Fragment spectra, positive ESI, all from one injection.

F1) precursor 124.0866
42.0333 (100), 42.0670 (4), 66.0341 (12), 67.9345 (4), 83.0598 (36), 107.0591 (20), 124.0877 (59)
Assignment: The ion is C6H10N3+. Confidence 1.00. Retention time: 517 s.
Peaks:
- 124.0877 = C6H10N3+ precursor
- 107.0591 = C6H7N2+ (loss of NH3)
- 83.0598 = C4H7N2+ (loss of C2H3N)
- 66.0341 = C4H4N+ (loss of C2H6N2)
- 42.0333 = C2H4N+ (loss of C4H6N2)

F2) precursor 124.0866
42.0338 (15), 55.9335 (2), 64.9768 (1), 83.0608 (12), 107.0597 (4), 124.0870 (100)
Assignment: The ion is C6H10N3+. Confidence 1.00. Retention time: 513 s.
Peaks:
- 124.0870 = C6H10N3+ precursor
- 107.0597 = C6H7N2+ (loss of NH3)
- 83.0608 = C4H7N2+ (loss of C2H3N)
- 42.0338 = C2H4N+ (loss of C4H6N2)

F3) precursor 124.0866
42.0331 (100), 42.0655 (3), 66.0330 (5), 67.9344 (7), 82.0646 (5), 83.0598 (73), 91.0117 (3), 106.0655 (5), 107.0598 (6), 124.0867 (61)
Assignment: The ion is C6H10N3+. Confidence 1.00. Retention time: 506 s.
Peaks:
- 124.0867 = C6H10N3+ precursor
- 107.0598 = C6H7N2+ (loss of NH3)
- 83.0598 = C4H7N2+ (loss of C2H3N)
- 82.0646 = C5H8N+ (loss of CH2N2)
- 66.0330 = C4H4N+ (loss of C2H6N2)
- 42.0331 = C2H4N+ (loss of C4H6N2)

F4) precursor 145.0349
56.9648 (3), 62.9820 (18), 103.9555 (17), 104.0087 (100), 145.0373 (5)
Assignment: No confident match or formula. Retention time: 516 s.

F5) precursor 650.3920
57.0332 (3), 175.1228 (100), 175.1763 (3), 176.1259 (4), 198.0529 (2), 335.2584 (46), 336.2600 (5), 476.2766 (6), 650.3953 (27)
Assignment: Unknown. Retention time: 514 s.

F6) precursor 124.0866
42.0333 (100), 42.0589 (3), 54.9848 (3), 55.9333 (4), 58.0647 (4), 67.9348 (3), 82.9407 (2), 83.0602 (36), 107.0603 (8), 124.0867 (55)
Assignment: The ion is C6H10N3+. Confidence 1.00. Retention time: 523 s.
Peaks:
- 124.0867 = C6H10N3+ precursor
- 107.0603 = C6H7N2+ (loss of NH3)
- 83.0602 = C4H7N2+ (loss of C2H3N)
- 42.0333 = C2H4N+ (loss of C4H6N2)

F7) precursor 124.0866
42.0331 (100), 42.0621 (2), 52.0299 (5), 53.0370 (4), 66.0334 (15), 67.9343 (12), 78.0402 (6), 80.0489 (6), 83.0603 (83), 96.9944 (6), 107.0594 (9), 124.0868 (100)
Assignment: The ion is C6H10N3+. Confidence 1.00. Retention time: 510 s.
Peaks:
- 124.0868 = C6H10N3+ precursor
- 107.0594 = C6H7N2+ (loss of NH3)
- 83.0603 = C4H7N2+ (loss of C2H3N)
- 80.0489 = C5H6N+ (loss of CH4N2)
- 66.0334 = C4H4N+ (loss of C2H6N2)
- 42.0331 = C2H4N+ (loss of C4H6N2)

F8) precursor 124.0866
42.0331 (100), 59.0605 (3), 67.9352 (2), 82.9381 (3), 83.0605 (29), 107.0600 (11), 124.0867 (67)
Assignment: The ion is C6H10N3+. Confidence 1.00. Retention time: 518 s.
Peaks:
- 124.0867 = C6H10N3+ precursor
- 107.0600 = C6H7N2+ (loss of NH3)
- 83.0605 = C4H7N2+ (loss of C2H3N)
- 42.0331 = C2H4N+ (loss of C4H6N2)

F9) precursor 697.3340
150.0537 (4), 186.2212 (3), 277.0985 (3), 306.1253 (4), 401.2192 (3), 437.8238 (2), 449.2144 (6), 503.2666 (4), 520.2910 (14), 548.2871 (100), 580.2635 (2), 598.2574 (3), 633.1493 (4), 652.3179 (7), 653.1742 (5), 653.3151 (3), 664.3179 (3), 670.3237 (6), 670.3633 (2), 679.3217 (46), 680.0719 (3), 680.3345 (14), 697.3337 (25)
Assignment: Unknown. Retention time: 523 s.

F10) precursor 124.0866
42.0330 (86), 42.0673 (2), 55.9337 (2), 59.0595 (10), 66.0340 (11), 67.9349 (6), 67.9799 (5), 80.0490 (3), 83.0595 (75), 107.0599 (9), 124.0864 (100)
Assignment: The ion is C6H10N3+. Confidence 1.00. Retention time: 505 s.
Peaks:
- 124.0864 = C6H10N3+ precursor
- 107.0599 = C6H7N2+ (loss of NH3)
- 83.0595 = C4H7N2+ (loss of C2H3N)
- 80.0490 = C5H6N+ (loss of CH4N2)
- 66.0340 = C4H4N+ (loss of C2H6N2)
- 59.0595 = C2H7N2+ (loss of C4H3N)
- 42.0330 = C2H4N+ (loss of C4H6N2)

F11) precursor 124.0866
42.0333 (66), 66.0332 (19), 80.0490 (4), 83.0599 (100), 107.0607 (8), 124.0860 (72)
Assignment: The ion is C6H10N3+. Confidence 1.00. Retention time: 521 s.
Peaks:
- 124.0860 = C6H10N3+ precursor
- 107.0607 = C6H7N2+ (loss of NH3)
- 83.0599 = C4H7N2+ (loss of C2H3N)
- 66.0332 = C4H4N+ (loss of C2H6N2)
- 42.0333 = C2H4N+ (loss of C4H6N2)

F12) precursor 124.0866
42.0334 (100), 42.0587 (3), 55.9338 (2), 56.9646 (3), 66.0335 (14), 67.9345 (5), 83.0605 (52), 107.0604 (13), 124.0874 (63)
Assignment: The ion is C6H10N3+. Confidence 1.00. Retention time: 511 s.
Peaks:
- 124.0874 = C6H10N3+ precursor
- 107.0604 = C6H7N2+ (loss of NH3)
- 83.0605 = C4H7N2+ (loss of C2H3N)
- 66.0335 = C4H4N+ (loss of C2H6N2)
- 42.0334 = C2H4N+ (loss of C4H6N2)

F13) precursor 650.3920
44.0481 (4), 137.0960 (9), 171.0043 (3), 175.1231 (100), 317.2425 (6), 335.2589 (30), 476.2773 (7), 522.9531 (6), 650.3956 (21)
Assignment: Unknown. Retention time: 516 s.

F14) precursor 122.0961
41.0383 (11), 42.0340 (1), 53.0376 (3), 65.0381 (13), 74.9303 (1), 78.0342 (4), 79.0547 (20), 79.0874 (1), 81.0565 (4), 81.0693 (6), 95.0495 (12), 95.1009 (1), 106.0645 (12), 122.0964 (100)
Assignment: The ion is C8H12N+. Likely class: Pyridines and derivatives. Confidence 1.00. Retention time: 509 s.
Peaks:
- 122.0964 = C8H12N+ precursor
- 106.0645 = C7H8N+ (loss of CH4)
- 81.0693 = C6H9+ (loss of C2H3N)
- 79.0547 = C6H7+ (loss of C2H5N)
- 78.0342 = C5H4N+ (loss of C3H8)
- 65.0381 = C5H5+ (loss of C3H7N)
- 53.0376 = C4H5+ (loss of C4H7N)
- 42.0340 = C2H4N+ (loss of C6H8)
- 41.0383 = C3H5+ (loss of C5H7N)

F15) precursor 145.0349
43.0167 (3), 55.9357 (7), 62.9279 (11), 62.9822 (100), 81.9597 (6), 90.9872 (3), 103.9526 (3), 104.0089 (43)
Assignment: No confident match or formula. Retention time: 516 s.

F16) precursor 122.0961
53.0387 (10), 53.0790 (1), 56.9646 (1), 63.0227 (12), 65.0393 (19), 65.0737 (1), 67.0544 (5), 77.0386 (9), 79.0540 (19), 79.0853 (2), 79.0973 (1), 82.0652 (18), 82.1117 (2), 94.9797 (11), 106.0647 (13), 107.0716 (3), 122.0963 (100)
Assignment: The ion is C8H12N+. Confidence 1.00. Retention time: 519 s.
Peaks:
- 122.0963 = C8H12N+ precursor
- 106.0647 = C7H8N+ (loss of CH4)
- 82.0652 = C5H8N+ (loss of C3H4)
- 79.0540 = C6H7+ (loss of C2H5N)
- 77.0386 = C6H5+ (loss of C2H7N)
- 67.0544 = C5H7+ (loss of C3H5N)
- 65.0393 = C5H5+ (loss of C3H7N)
- 63.0227 = C5H3+ (loss of C3H9N)
- 53.0387 = C4H5+ (loss of C4H7N)

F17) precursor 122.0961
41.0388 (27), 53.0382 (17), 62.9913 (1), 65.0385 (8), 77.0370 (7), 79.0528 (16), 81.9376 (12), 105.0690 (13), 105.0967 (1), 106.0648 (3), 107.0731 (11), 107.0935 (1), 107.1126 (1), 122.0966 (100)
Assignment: The ion is C8H12N+. Confidence 1.00. Retention time: 516 s.
Peaks:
- 122.0966 = C8H12N+ precursor
- 107.0731 = C7H9N+•
- 106.0648 = C7H8N+ (loss of CH4)
- 105.0690 = C8H9+ (loss of NH3)
- 65.0385 = C5H5+ (loss of C3H7N)
- 53.0382 = C4H5+ (loss of C4H7N)
- 41.0388 = C3H5+ (loss of C5H7N)

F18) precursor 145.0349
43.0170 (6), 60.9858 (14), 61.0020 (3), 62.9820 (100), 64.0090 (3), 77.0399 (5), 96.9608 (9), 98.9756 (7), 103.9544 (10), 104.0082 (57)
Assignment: No confident match or formula. Retention time: 509 s.

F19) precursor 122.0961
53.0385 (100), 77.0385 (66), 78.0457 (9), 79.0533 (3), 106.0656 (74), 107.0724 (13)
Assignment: The ion is C8H12N+. Likely class: Pyridines and derivatives. Confidence 1.00. Retention time: 519 s.
Peaks:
- 107.0724 = C7H9N+•
- 106.0656 = C7H8N+ (loss of CH4)
- 77.0385 = C6H5+ (loss of C2H7N)
- 53.0385 = C4H5+ (loss of C4H7N)

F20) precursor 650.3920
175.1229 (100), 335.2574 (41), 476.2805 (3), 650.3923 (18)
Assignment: No confident match or formula. Retention time: 512 s.

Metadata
Organism or sample type: Aspergillus section Flavi
Instrument: Agilent Quadrupole Time-of-Flight LC/MS
Study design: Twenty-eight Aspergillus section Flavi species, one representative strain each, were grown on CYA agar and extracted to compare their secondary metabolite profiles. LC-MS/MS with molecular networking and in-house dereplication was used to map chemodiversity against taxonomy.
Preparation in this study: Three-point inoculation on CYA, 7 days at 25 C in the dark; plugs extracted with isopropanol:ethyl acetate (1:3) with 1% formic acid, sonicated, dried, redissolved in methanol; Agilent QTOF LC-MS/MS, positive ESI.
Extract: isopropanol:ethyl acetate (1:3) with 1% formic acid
Time: 7 days
Medium: Czapek yeast agar (CYA)
Material: agar culture plugs
Data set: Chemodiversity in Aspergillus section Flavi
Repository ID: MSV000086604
